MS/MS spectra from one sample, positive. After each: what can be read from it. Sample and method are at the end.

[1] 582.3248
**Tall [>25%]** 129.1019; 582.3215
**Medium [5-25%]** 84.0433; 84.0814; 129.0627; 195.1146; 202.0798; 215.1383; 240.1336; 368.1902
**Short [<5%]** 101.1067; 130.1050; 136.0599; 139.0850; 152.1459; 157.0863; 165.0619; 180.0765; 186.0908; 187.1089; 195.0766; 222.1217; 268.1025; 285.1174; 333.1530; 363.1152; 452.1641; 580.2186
Ion C26H44N7O8+, likely [M+H]+ of C26H43N7O8; structure open. Class: Polypeptides. Observed at 53 s.
Assigned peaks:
  84.0433 C4H6NO+
  84.0814 C5H10N+
  101.1067 C5H13N2+
  129.1019 C6H13N2O+
  136.0599 C4H10NO4+
  157.0863 C8H13O3+
  180.0765 C8H10N3O2+
  186.0908 C12H12NO+
  195.0766 C9H11N2O3+
  215.1383 C10H19N2O3+
  240.1336 C11H18N3O3+
  285.1174 C11H17N4O5+
  363.1152 C17H19N2O7+
  582.3215 precursor

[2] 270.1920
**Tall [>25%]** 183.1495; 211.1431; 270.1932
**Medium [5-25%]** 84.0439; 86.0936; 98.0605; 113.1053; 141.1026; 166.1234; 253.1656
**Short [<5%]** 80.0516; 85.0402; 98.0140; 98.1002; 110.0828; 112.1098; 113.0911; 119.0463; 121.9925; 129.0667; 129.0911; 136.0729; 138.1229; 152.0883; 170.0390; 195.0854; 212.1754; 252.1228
Ion formula probably C12H24N5O2+. Class: Carboxylic acids and derivatives. Observed at 51 s.
Ranked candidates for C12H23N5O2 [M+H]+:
  cyclo(L-Leu-Arg), CC(C)CC1NC(=O)C(CCCNC(=N)N)NC1=O (15%)
  not listed (85%)
Assigned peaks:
  84.0439 C4H6NO+
  85.0402 C3H5N2O+
  98.0605 C5H8NO+
  129.0667 C5H9N2O2+
  129.0911 C7H13O2+
  141.1026 C7H13N2O+
  166.1234 C10H16NO+
  183.1495 C10H19N2O+ (C2H5N3O lost)
  211.1431 C11H19N2O2+ (CH5N3 lost)
  212.1754 C11H22N3O+ (CH2N2O lost)
  253.1656 C12H21N4O2+ (NH3 lost)
  270.1932 precursor

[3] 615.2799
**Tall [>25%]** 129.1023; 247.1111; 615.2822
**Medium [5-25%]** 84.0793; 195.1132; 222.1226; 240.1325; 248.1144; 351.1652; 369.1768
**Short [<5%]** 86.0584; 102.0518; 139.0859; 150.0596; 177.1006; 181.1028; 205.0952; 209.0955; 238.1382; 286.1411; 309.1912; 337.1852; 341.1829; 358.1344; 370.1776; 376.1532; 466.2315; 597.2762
Ion C26H43N6O9S+, likely [M+H]+ of C26H42N6O9S; structure open. Class: Polypeptides. Observed at 95 s.
Ranked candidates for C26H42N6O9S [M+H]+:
  CSCCC(NC(=O)C1CCCN1C(=O)C(CCC(=O)O)NC(=O)C(CCCCN)NC(=O)C1CCC(=O)N1)C(=O)O (in silico) (23%)
  not listed (77%)
Assigned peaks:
  84.0793 C5H10N+
  129.1023 C6H13N2O+
  139.0859 C7H11N2O+
  195.1132 C10H15N2O2+
  222.1226 C11H16N3O2+
  240.1325 C11H18N3O3+
  358.1344 C13H20N5O7+
  615.2822 precursor

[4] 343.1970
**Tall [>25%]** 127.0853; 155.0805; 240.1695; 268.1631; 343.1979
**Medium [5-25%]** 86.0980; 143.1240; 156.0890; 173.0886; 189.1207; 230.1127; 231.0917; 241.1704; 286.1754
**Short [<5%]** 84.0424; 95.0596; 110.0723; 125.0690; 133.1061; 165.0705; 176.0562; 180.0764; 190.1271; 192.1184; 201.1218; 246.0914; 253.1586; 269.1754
Ion C15H27N4O5+, likely [M+H]+ of C15H26N4O5; structure open. Class: Polypeptides. Observed at 51 s.
Ranked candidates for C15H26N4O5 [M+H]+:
  CC(C)CC(NC(=O)C1CCCN1C(=O)CN)C(=O)NCC(=O)O (in silico) (11%)
  not listed (89%)
Assigned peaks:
  127.0853 C6H11N2O+
  155.0805 C7H11N2O2+
  180.0764 C8H10N3O2+
  201.1218 C9H17N2O3+
  230.1127 C9H16N3O4+
  240.1695 C12H22N3O2+
  268.1631 C13H22N3O3+ (C2H5NO2 lost)
  286.1754 C13H24N3O4+ (C2H3NO lost)
  343.1979 precursor

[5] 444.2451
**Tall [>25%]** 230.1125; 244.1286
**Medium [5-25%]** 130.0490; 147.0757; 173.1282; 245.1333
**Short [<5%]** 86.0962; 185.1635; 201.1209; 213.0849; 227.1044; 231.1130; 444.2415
Ion C19H34N5O7+, likely [M+H]+ of C19H33N5O7; structure open. Observed at 57 s.
Ranked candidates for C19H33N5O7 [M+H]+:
  CCC(C)C(NC(=O)C(N)CO)C(=O)N1CCCC1C(=O)NC(CCC(N)=O)C(=O)O (in silico) (13%)
  CC(C)CC(NC(=O)C(N)CO)C(=O)N1CCCC1C(=O)NC(CCC(N)=O)C(=O)O (in silico) (6%)
  not listed (81%)
Assigned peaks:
  86.0962 C5H12N+
  130.0490 C5H8NO3+
  147.0757 C5H11N2O3+
  173.1282 C8H17N2O2+
  230.1125 C9H16N3O4+
  244.1286 C10H18N3O4+
  444.2415 precursor

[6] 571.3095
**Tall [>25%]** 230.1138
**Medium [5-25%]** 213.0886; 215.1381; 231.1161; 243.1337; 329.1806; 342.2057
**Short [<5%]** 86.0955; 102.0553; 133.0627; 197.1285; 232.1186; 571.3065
Ion C25H43N6O9+, likely [M+H]+ of C25H42N6O9; structure open. Class: Polypeptides. Observed at 135 s.
Ranked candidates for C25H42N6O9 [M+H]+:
  CCC(C)C(NC(=O)C(N)CCC(=O)O)C(=O)NC(C(=O)N1CCCC1C(=O)NC(CC(N)=O)C(=O)O)C(C)C (49%)
  not listed (51%)
Assigned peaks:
  86.0955 C5H12N+
  213.0886 C10H9N6+
  215.1381 C10H19N2O3+
  230.1138 C9H16N3O4+
  342.2057 C21H28NO3+
  571.3065 precursor

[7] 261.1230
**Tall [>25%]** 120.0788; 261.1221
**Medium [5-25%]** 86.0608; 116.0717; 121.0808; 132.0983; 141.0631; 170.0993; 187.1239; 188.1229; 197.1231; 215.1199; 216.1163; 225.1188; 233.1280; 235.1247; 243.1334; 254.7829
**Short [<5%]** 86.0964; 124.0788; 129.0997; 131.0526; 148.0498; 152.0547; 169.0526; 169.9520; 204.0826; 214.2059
Ion C14H17N2O3+, likely [M+H]+ of C14H16N2O3; structure open. Class: Carboxylic acids and derivatives. Observed at 138 s.
Assigned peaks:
  86.0608 C4H8NO+
  86.0964 C5H12N+
  233.1280 C13H17N2O2+ (CO lost)
  261.1221 precursor

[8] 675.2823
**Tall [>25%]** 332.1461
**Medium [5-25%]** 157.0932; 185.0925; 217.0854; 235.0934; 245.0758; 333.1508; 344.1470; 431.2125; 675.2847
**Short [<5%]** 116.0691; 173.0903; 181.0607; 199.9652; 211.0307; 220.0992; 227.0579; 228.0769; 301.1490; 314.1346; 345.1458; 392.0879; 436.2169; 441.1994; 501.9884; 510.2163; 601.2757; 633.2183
Ion C27H43N6O14+, likely [M+H]+ of C27H42N6O14; structure open. Class: Polypeptides. Observed at 74 s.
Ranked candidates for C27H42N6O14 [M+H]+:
  CC(C)C(NC(=O)C(CC(=O)O)NC(=O)C(N)CCC(=O)O)C(=O)N1CCCC1C(=O)NC(CO)C(=O)NC(CCC(=O)O)C(=O)O (in silico) (11%)
  CC(C)C(NC(=O)C(CCC(=O)O)NC(=O)C(N)CC(=O)O)C(=O)N1CCCC1C(=O)NC(CO)C(=O)NC(CCC(=O)O)C(=O)O (in silico) (4%)
  not listed (85%)
Assigned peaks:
  185.0925 C8H13N2O3+
  217.0854 C13H13O3+
  675.2847 precursor

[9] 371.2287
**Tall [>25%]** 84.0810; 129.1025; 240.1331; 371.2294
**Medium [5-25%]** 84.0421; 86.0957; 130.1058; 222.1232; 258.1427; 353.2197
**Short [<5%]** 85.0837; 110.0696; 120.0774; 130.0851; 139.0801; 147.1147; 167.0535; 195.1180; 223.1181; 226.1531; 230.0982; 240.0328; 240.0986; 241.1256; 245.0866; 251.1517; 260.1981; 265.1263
The ion is C17H31N4O5+. Observed at 102 s.
Ranked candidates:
  Glu-Lys-Leu, CC(C)CC(NC(=O)C(CCCCN)NC(=O)C(N)CCC(=O)O)C(=O)O as [M+H-H2O]+ (6%)
  CC(C)CC(NC(=O)C(CCCCN)NC(=O)C1CCC(=O)N1)C(=O)O as [M+H]+ (in silico) (4%)
  Glu-Lys-Ile, CCC(C)C(NC(=O)C(CCCCN)NC(=O)C(N)CCC(=O)O)C(=O)O as [M+H-H2O]+ (4%)
  not listed (86%)
Assigned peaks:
  84.0810 C5H10N+
  86.0957 C5H12N+
  129.1025 C6H13N2O+
  222.1232 C11H16N3O2+
  226.1531 C11H20N3O2+
  240.1331 C11H18N3O3+
  258.1427 C11H20N3O4+
  353.2197 C17H29N4O4+ (H2O lost)
  371.2294 precursor

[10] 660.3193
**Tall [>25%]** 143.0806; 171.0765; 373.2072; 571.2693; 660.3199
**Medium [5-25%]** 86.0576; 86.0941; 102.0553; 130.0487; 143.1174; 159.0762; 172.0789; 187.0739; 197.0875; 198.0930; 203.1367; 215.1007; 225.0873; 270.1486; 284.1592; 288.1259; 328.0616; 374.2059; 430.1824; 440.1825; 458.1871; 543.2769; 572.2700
Ion C27H46N7O12+, likely [M+H]+ of C27H45N7O12; structure open. Observed at 83 s.
Assigned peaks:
  102.0553 C4H8NO2+
  130.0487 C5H8NO3+
  143.0806 C6H11N2O2+
  143.1174 C7H15N2O+
  159.0762 C6H11N2O3+
  171.0765 C7H11N2O3+
  187.0739 C12H11O2+
  197.0875 C4H13N4O5+
  270.1486 C17H20NO2+
  374.2059 C20H28N3O4+
  430.1824 C18H28N3O9+
  458.1871 C18H28N5O9+
  543.2769 C23H39N6O9+
  571.2693 C24H39N6O10+ (C3H7NO2 lost)
  660.3199 precursor

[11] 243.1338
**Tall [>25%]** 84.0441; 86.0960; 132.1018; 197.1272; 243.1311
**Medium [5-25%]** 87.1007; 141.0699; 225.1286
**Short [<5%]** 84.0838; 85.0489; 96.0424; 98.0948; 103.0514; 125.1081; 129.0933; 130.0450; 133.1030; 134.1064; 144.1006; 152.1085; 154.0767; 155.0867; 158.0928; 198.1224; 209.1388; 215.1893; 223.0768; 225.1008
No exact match. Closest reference: Pyroglutamylvaline, CC(C)C(NC(=O)C1CCC(=O)N1)C(=O)O ([M+H]+ 229.1183), shifted by +14.0157 (+CH2). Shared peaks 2, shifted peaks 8. Ion C11H19N2O4+, neutral C11H18N2O4. Reads as one more CH2 (methylated form or homolog). The scaffold is a hypothesis. Observed at 138 s.
Assigned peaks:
  84.0441 C4H6NO+
  86.0960 C5H12N+
  132.1018 C6H14NO2+
  197.1272 C10H17N2O2+ (CH2O2 lost)
  243.1311 precursor

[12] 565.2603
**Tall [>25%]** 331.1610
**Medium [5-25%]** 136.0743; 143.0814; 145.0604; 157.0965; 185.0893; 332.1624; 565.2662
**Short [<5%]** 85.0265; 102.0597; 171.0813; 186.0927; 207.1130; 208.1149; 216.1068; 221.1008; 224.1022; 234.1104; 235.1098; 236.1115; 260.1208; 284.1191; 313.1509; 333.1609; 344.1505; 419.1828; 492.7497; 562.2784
Ion C25H37N6O9+, likely [M+H]+ of C25H36N6O9; structure open. Class: Polypeptides. Observed at 67 s.
Ranked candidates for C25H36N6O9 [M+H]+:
  CC(N)C(=O)NC(Cc1ccc(O)cc1)C(=O)N1CCCC1C(=O)NC(CO)C(=O)NCC(=O)NC(C)C(=O)O (in silico) (10%)
  CC(NC(=O)CNC(=O)C(CO)NC(=O)C1CCCN1C(=O)C(C)NC(=O)C(N)Cc1ccc(O)cc1)C(=O)O (in silico) (3%)
  not listed (87%)
Assigned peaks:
  136.0743 C8H10NO+
  143.0814 C6H11N2O2+
  145.0604 C5H9N2O3+
  157.0965 C7H13N2O2+
  331.1610 C13H23N4O6+
  565.2662 precursor

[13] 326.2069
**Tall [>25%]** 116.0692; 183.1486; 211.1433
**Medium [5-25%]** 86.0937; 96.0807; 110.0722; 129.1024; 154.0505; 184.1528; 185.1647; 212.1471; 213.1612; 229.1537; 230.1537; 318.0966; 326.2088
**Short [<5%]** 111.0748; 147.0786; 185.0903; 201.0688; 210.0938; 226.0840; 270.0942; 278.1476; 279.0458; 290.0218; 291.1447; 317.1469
Ion C16H28N3O4+, likely [M+H]+ of C16H27N3O4; structure open. Observed at 128 s.
Ranked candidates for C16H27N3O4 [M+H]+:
  Pro-Ile-Pro, CCC(C)C(NC(=O)C1CCCN1)C(=O)N1CCCC1C(=O)O (47%)
  Pro-Leu-Pro, CC(C)CC(NC(=O)C1CCCN1)C(=O)N1CCCC1C(=O)O (14%)
  not listed (39%)
Assigned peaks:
  96.0807 C6H10N+
  116.0692 C5H10NO2+
  129.1024 C6H13N2O+
  154.0505 C7H8NO3+
  183.1486 C10H19N2O+
  185.1647 C10H21N2O+
  211.1433 C11H19N2O2+
  229.1537 C11H21N2O3+ (C5H7NO lost)
  230.1537 C15H20NO+ (CH8N2O3 lost)
  326.2088 precursor

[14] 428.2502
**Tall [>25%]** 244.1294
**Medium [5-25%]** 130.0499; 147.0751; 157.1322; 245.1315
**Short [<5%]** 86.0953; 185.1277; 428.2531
Ion C19H34N5O6+, likely [M+H]+ of C19H33N5O6; structure open. Class: Polypeptides. Observed at 61 s.
Ranked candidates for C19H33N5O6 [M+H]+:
  CCC(C)C(NC(=O)C(C)N)C(=O)N1CCCC1C(=O)NC(CCC(N)=O)C(=O)O (in silico) (14%)
  CC(C)CC(NC(=O)C(C)N)C(=O)N1CCCC1C(=O)NC(CCC(N)=O)C(=O)O (in silico) (9%)
  not listed (77%)
Assigned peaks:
  86.0953 C5H12N+
  130.0499 C5H8NO3+
  147.0751 C5H11N2O3+
  157.1322 C8H17N2O+
  244.1294 C10H18N3O4+
  428.2531 precursor

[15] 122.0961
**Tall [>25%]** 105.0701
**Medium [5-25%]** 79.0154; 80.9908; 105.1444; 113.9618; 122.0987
The ion is C8H12N+. Observed at 107 s.
Assigned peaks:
  105.0701 C8H9+ (NH3 lost)

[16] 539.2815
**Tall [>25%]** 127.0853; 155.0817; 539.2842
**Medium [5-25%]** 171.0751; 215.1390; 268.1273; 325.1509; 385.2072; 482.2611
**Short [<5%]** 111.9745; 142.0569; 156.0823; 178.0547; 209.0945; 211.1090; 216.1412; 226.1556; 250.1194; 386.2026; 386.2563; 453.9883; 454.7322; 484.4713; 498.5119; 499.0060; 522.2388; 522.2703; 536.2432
Ion C24H39N6O8+, likely [M+H]+ of C24H38N6O8; structure open. Observed at 82 s.
Ranked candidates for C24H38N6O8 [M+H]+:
  CC(C)C(NC(=O)C1CCCN1C(=O)CNC(=O)C1CC(O)CN1C(=O)C1CCCN1C(=O)CN)C(=O)O (in silico) (21%)
  not listed (79%)
Assigned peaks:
  127.0853 C6H11N2O+
  155.0817 C7H11N2O2+
  171.0751 C7H11N2O3+
  209.0945 C15H13O+
  215.1390 C10H19N2O3+
  268.1273 C12H18N3O4+
  325.1509 C14H21N4O5+
  385.2072 C17H29N4O6+
  386.2026 C16H28N5O6+
  386.2563 C21H32N5O2+
  482.2611 C22H36N5O7+ (C2H3NO lost)
  539.2842 precursor

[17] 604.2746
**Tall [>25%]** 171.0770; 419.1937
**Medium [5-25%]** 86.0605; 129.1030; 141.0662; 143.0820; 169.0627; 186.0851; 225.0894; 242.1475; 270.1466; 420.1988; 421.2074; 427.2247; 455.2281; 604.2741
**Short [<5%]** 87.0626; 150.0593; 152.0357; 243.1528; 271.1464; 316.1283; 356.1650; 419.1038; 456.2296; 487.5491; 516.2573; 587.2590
Ion C24H42N7O9S+, likely [M+H]+ of C24H41N7O9S; structure open. Class: Carboxylic acids and derivatives. Observed at 83 s.
Ranked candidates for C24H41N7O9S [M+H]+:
  CSCCC(NC(=O)C(NC(=O)CNC(=O)C1CC(O)CN1C(=O)C(CCC(N)=O)NC(=O)CN)C(C)C)C(=O)O (in silico) (19%)
  not listed (81%)
Assigned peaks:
  86.0605 C4H8NO+
  129.1030 C6H13N2O+
  141.0662 C6H9N2O2+
  143.0820 C6H11N2O2+
  171.0770 C7H11N2O3+
  604.2741 precursor

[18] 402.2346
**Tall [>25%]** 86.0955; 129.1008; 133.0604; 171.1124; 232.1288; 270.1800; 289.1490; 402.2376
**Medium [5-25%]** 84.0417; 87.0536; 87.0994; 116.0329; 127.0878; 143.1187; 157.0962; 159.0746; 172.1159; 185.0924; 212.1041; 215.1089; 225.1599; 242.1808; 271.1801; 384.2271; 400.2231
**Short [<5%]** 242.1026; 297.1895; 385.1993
Ion C17H32N5O6+, likely [M+H]+ of C17H31N5O6; structure open. Class: Polypeptides. Observed at 64 s.
Ranked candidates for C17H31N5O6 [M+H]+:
  CCC(C)C(N)C(=O)NCC(=O)NC(C(=O)NC(CC(N)=O)C(=O)O)C(C)C (in silico) (7%)
  CC(C)CC(N)C(=O)NCC(=O)NC(C(=O)NC(CC(N)=O)C(=O)O)C(C)C (in silico) (5%)
  not listed (88%)
Assigned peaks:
  86.0955 C5H12N+
  116.0329 C4H6NO3+
  133.0604 C4H9N2O3+
  143.1187 C7H15N2O+
  157.0962 C7H13N2O2+
  171.1124 C8H15N2O2+
  185.0924 C8H13N2O3+
  225.1599 C12H21N2O2+
  232.1288 C9H18N3O4+
  242.1026 C11H16NO5+
  270.1800 C13H24N3O3+
  271.1801 C15H21N5+•
  289.1490 C11H21N4O5+
  297.1895 C14H25N4O3+
  402.2376 precursor

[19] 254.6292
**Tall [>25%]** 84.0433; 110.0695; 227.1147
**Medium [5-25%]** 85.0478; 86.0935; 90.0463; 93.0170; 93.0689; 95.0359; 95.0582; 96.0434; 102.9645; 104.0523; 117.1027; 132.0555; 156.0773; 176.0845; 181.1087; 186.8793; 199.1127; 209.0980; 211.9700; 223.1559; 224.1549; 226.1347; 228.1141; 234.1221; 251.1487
No annotation. Observed at 127 s.

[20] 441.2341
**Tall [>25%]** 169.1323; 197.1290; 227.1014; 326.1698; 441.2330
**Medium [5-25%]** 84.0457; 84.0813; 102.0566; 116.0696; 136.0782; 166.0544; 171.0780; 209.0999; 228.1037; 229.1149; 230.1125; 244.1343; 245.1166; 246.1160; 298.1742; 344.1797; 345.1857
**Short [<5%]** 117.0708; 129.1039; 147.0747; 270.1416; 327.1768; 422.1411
Ion C20H33N4O7+, likely [M+H]+ of C20H32N4O7; structure open. Class: Polypeptides. Observed at 63 s.
Ranked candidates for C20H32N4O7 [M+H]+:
  CC(C)C(NC(=O)C1CCCN1)C(=O)NC(CCC(=O)O)C(=O)N1CCCC1C(=O)O (in silico) (22%)
  not listed (78%)
Assigned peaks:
  84.0813 C5H10N+
  116.0696 C5H10NO2+
  169.1323 C9H17N2O+
  197.1290 C10H17N2O2+
  227.1014 C10H15N2O4+
  229.1149 C5H17N4O6+
  230.1125 C9H16N3O4+
  244.1343 C15H18NO2+
  245.1166 C15H17O3+
  298.1742 C14H24N3O4+
  326.1698 C15H24N3O5+
  344.1797 C15H26N3O6+ (C5H7NO lost)
  441.2330 precursor

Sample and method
Species named by the depositors: Homo sapiens
Acquired on: maXis
Strain: Escherichia coli MS 119-7
Material: culture supernatant
Method: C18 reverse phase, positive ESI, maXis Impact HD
Medium: brain heart infusion broth
Extract: SPE, 100% methanol elution
Setting: aerobic
Title: HMP cultures full set
Accession: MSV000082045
